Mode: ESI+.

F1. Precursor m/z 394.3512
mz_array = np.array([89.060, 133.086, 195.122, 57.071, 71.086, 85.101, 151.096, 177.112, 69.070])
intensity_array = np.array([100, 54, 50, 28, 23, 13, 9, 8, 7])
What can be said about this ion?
Ion C21H48NO5+, likely [M+NH4]+ of C21H44O5; structure open. (p = 0.97). It comes off at 628 s.
Peaks: 195.122 C8H19O5+; 151.096 C6H15O4+; 85.101 C6H13+; 71.086 C5H11+; 69.070 C5H9+; 57.071 C4H9+
Chance of each structure for C21H44O5 [M+NH4]+: 2-[2-[2-(2-tridecoxyethoxy)ethoxy]ethoxy]ethanol, CCCCCCCCCCCCCOCCOCCOCCOCCO 0.30; 2-[2-[2-[2-(11-methyldodecoxy)ethoxy]ethoxy]ethoxy]ethanol, CC(C)CCCCCCCCCCOCCOCCOCCOCCO 0.05; none of these 0.65

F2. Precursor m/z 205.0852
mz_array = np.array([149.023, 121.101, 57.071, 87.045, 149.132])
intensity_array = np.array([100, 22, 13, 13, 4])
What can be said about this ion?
Composition C12H13O3+; not identified further. Likely class: Benzene and substituted derivatives. (p = 1.00). It comes off at 620 s.
Peaks: 149.023 C8H5O3+ (loss of C4H8); 121.101 C9H13+ (loss of C3O3); 87.045 C4H7O2+; 57.071 C4H9+

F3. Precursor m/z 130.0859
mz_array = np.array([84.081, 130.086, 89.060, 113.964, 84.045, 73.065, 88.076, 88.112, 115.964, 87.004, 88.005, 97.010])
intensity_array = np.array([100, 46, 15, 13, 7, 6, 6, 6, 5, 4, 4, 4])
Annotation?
Ion C6H12NO2+, likely [M+H]+ of C6H11NO2; structure open. Likely class: Carboxylic acids and derivatives. (p = 0.98). It comes off at 618 s.
Peaks: 130.086 C6H12NO2+ (precursor); 89.060 C4H9O2+ (loss of C2H3N); 88.076 C4H10NO+ (loss of C2H2O); 84.081 C5H10N+ (loss of CH2O2); 84.045 C4H6NO+ (loss of C2H6O); 73.065 C4H9O+ (loss of C2H3NO)
Chance of each structure for C6H11NO2 [M+H]+: Pipecolic acid, O=C(O)C1CCCCN1 0.19; cycloleucine, NC1(C(=O)O)CCCC1 0.07; N-Methyl-L-proline, CN1CCCC1C(=O)O 0.04; 2-iminohexanoic acid, CCCCC(=N)C(=O)O 0.04; none of these 0.66

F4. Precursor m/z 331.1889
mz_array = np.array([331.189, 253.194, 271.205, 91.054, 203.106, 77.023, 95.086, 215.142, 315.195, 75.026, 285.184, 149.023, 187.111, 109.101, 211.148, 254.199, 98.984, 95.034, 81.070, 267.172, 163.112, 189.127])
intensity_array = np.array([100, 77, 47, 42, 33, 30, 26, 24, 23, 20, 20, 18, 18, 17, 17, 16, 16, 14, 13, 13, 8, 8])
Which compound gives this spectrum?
Composition C20H27O4+; not identified further. (p = 0.99). It comes off at 607 s.
Peaks: 331.189 C20H27O4+ (precursor); 285.184 C19H25O2+ (loss of CH2O2); 253.194 C19H25+ (loss of CH2O4); 215.142 C15H19O+; 211.148 C16H19+; 203.106 C13H15O2+; 189.127 C13H17O+; 187.111 C13H15O+; 163.112 C11H15O+; 149.023 C8H5O3+; 109.101 C8H13+; 95.086 C7H11+; 95.034 C2H7O4+; 91.054 C7H7+; 81.070 C6H9+; 77.023 C2H5O3+

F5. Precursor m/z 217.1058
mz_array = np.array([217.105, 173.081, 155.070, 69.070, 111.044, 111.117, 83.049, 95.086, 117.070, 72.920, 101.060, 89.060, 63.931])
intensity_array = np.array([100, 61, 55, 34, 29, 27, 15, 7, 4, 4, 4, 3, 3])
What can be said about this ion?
Unknown. It comes off at 622 s.

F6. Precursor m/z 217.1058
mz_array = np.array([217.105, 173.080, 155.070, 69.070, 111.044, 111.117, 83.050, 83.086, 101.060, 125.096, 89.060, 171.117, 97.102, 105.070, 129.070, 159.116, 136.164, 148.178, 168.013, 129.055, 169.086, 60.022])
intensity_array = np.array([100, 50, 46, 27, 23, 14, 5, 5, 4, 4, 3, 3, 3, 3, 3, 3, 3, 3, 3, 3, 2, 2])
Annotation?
Unassigned. It comes off at 601 s.

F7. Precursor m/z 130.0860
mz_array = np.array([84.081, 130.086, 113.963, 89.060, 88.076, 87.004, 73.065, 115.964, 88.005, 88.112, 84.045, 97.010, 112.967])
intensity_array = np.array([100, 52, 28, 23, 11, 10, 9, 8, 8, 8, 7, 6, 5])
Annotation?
Ion C6H12NO2+, likely [M+H]+ of C6H11NO2; structure open. (p = 0.98). It comes off at 607 s.
Peaks: 130.086 C6H12NO2+ (precursor); 89.060 C4H9O2+ (loss of C2H3N); 88.076 C4H10NO+ (loss of C2H2O); 84.081 C5H10N+ (loss of CH2O2); 84.045 C4H6NO+ (loss of C2H6O); 73.065 C4H9O+ (loss of C2H3NO)
Chance of each structure for C6H11NO2 [M+H]+: Pipecolic acid, O=C(O)C1CCCCN1 0.19; cycloleucine, NC1(C(=O)O)CCCC1 0.07; N-Methyl-L-proline, CN1CCCC1C(=O)O 0.04; 2-iminohexanoic acid, CCCCC(=N)C(=O)O 0.04; none of these 0.66

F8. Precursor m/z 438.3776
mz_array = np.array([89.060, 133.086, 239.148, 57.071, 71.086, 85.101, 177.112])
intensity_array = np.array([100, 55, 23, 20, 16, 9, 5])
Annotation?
Ion C23H52NO6+, likely [M+NH4]+ of C23H48O6; structure open. (p = 0.97). It comes off at 620 s.
Peaks: 239.148 C10H23O6+; 85.101 C6H13+; 71.086 C5H11+; 57.071 C4H9+
Chance of each structure for C23H48O6 [M+NH4]+: 2-[2-[2-[2-(2-tridecoxyethoxy)ethoxy]ethoxy]ethoxy]ethanol, CCCCCCCCCCCCCOCCOCCOCCOCCOCCO 0.30; none of these 0.70

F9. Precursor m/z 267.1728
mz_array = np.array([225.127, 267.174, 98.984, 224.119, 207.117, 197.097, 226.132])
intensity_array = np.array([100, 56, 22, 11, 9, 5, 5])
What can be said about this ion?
Ion C19H23O+, likely [M+H]+ of C19H22O; structure open. (p = 0.74). It comes off at 624 s.
Peaks: 267.174 C19H23O+ (precursor); 225.127 C16H17O+ (loss of C3H6); 224.119 C16H16O+•; 207.117 C16H15+ (loss of C3H8O); 197.097 C14H13O+ (loss of C5H10)

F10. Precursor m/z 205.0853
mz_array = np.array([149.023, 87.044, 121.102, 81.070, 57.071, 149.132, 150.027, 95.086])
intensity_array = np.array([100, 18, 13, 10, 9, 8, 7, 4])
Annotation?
Composition C12H13O3+; not identified further. (p = 1.00). It comes off at 606 s.
Peaks: 149.023 C8H5O3+ (loss of C4H8); 121.102 C9H13+ (loss of C3O3); 87.044 C4H7O2+; 81.070 C6H9+; 57.071 C4H9+

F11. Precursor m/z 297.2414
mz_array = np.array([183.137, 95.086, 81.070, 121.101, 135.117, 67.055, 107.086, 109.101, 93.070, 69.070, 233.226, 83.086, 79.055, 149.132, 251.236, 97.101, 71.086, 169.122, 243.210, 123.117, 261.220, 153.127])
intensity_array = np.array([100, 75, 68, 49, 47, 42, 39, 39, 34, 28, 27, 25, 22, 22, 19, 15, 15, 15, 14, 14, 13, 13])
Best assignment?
Composition C18H33O3+; not identified further. (p = 1.00). It comes off at 623 s.
Peaks: 261.220 C18H29O+ (loss of 2 H2O); 251.236 C17H31O+ (loss of CH2O2); 243.210 C18H27+ (loss of 3 H2O); 233.226 C17H29+ (loss of CH2O2 + H2O); 183.137 C11H19O2+; 169.122 C10H17O2+; 153.127 C10H17O+; 149.132 C11H17+; 135.117 C10H15+; 123.117 C9H15+; 121.101 C9H13+; 109.101 C8H13+; 107.086 C8H11+; 97.101 C7H13+; 95.086 C7H11+; 93.070 C7H9+; 83.086 C6H11+; 81.070 C6H9+; 79.055 C6H7+; 71.086 C5H11+; 69.070 C5H9+; 67.055 C5H7+

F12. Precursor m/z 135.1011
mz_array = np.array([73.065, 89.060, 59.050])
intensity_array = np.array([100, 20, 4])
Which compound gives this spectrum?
Composition C6H15O3+; not identified further. Likely class: Organooxygen compounds. (p = 1.00). It comes off at 619 s.
Peaks: 89.060 C4H9O2+ (loss of C2H6O); 73.065 C4H9O+ (loss of C2H6O2); 59.050 C3H7O+ (loss of C3H8O2)

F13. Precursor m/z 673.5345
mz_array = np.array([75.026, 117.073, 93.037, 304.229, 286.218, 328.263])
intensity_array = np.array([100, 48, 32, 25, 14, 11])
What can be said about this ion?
Unassigned. It comes off at 628 s.

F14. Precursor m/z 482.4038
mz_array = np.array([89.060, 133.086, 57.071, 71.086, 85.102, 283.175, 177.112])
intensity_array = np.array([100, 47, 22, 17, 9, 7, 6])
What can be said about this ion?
Ion C25H56NO7+, likely [M+NH4]+ of C25H52O7; structure open. (p = 0.97). It comes off at 617 s.
Peaks: 283.175 C12H27O7+; 85.102 C6H13+; 71.086 C5H11+; 57.071 C4H9+
Chance of each structure for C25H52O7 [M+NH4]+: CCCCCCCCCCCCCOCCOCCOCCOCCOCCOCCO 0.30; CC(C)CCCCCCCCCCOCCOCCOCCOCCOCCOCCO 0.11; none of these 0.59

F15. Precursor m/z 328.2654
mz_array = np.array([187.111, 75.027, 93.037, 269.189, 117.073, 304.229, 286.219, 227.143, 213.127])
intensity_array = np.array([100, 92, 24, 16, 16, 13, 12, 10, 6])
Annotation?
No confident match or formula. It comes off at 625 s.

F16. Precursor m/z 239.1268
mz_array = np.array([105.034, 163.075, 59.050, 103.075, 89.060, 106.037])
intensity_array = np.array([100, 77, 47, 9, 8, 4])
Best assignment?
Ion C13H19O4+, likely [M+H]+ of C13H18O4; structure open. (p = 0.99). It comes off at 624 s.
Peaks: 163.075 C10H11O2+ (loss of C3H8O2); 105.034 C7H5O+; 103.075 C5H11O2+; 89.060 C4H9O2+; 59.050 C3H7O+
Chance of each structure for C13H18O4 [M+H]+: 2-[2-(2-methoxyethoxy)ethoxy]-1-phenylethanone, COCCOCCOCC(=O)c1ccccc1 0.14; 1-(2-hydroxypropoxy)propan-2-yl benzoate, CC(O)COCC(C)OC(=O)c1ccccc1 0.09; none of these 0.77

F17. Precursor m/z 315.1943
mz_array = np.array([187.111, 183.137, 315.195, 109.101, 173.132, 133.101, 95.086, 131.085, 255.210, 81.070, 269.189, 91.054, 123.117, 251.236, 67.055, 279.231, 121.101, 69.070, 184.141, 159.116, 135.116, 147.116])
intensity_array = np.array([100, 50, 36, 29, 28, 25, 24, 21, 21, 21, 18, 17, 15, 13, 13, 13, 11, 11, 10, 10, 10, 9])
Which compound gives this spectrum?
Composition C20H27O3+; not identified further. (p = 1.00). It comes off at 616 s.
Peaks: 315.195 C20H27O3+ (precursor); 269.189 C19H25O+ (loss of CH2O2); 187.111 C13H15O+; 183.137 C11H19O2+; 173.132 C13H17+; 159.116 C12H15+; 147.116 C11H15+; 135.116 C10H15+; 133.101 C10H13+; 131.085 C10H11+; 123.117 C9H15+; 121.101 C9H13+; 109.101 C8H13+; 95.086 C7H11+; 91.054 C7H7+; 81.070 C6H9+; 69.070 C5H9+; 67.055 C5H7+

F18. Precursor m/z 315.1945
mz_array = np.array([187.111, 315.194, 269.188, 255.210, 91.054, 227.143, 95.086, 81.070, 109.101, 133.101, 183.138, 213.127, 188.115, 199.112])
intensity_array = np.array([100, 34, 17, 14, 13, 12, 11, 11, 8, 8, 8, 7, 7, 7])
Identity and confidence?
Level 3: C20H26O3 | [M+H]+ | 1,4a-dimethyl-9-oxo-7-propan-2-yl-3,4,10,10a-tetrahydro-2H-phenanthrene-1-carboxylic acid or isomer | CC(C)c1ccc2c(c1)C(=O)CC1C(C)(C(=O)O)CCCC21C. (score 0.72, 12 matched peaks). It comes off at 627 s.
Peaks: 315.194 C20H27O3+ (precursor); 227.143 C16H19O+ (loss of C4H8O2); 213.127 C15H17O+; 199.112 C14H15O+; 187.111 C13H15O+

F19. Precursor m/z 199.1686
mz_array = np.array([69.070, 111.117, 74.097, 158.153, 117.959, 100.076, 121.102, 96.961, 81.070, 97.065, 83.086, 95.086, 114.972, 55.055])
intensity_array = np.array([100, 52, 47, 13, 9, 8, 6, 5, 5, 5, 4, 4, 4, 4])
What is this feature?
Ion C12H23O2+, likely [M+H]+ of C12H22O2; structure open. (p = 0.95). It comes off at 619 s.
Peaks: 121.102 C9H13+ (loss of C3H10O2); 111.117 C8H15+ (loss of C4H8O2); 97.065 C6H9O+; 95.086 C7H11+; 83.086 C6H11+; 81.070 C6H9+; 69.070 C5H9+; 55.055 C4H7+

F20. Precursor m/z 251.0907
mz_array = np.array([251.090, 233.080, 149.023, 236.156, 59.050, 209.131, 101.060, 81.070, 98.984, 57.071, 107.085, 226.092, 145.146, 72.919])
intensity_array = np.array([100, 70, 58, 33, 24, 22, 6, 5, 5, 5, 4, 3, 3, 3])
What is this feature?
Ion C13H15O5+, likely [M+H]+ of C13H14O5; structure open. (p = 0.91). It comes off at 605 s.
Peaks: 251.090 C13H15O5+ (precursor); 233.080 C13H13O4+ (loss of H2O); 149.023 C8H5O3+; 107.085 C8H11+; 101.060 C5H9O2+; 81.070 C6H9+; 59.050 C3H7O+; 57.071 C4H9+
Chance of each structure for C13H14O5 [M+H]+: Citrinin, CC1=c2c(C)c(O)c(C(=O)O)c(O)c2=COC1C 0.28; 4-(1,3-benzodioxol-5-yl)-3,3-dimethyl-4-oxobutanoic acid, CC(C)(CC(=O)O)C(=O)c1ccc2c(c1)OCO2 0.05; 4-(1,3-benzodioxol-5-yl)-2,3-dimethyl-4-oxobutanoic acid, CC(C(=O)O)C(C)C(=O)c1ccc2c(c1)OCO2 0.05; 4-(1,3-benzodioxol-5-yl)-2,2-dimethyl-4-oxobutanoic acid, CC(C)(CC(=O)c1ccc2c(c1)OCO2)C(=O)O 0.05; none of these 0.57

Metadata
The study covers: Bacteria, Fungi
Instrument: Q Exactive Plus
Study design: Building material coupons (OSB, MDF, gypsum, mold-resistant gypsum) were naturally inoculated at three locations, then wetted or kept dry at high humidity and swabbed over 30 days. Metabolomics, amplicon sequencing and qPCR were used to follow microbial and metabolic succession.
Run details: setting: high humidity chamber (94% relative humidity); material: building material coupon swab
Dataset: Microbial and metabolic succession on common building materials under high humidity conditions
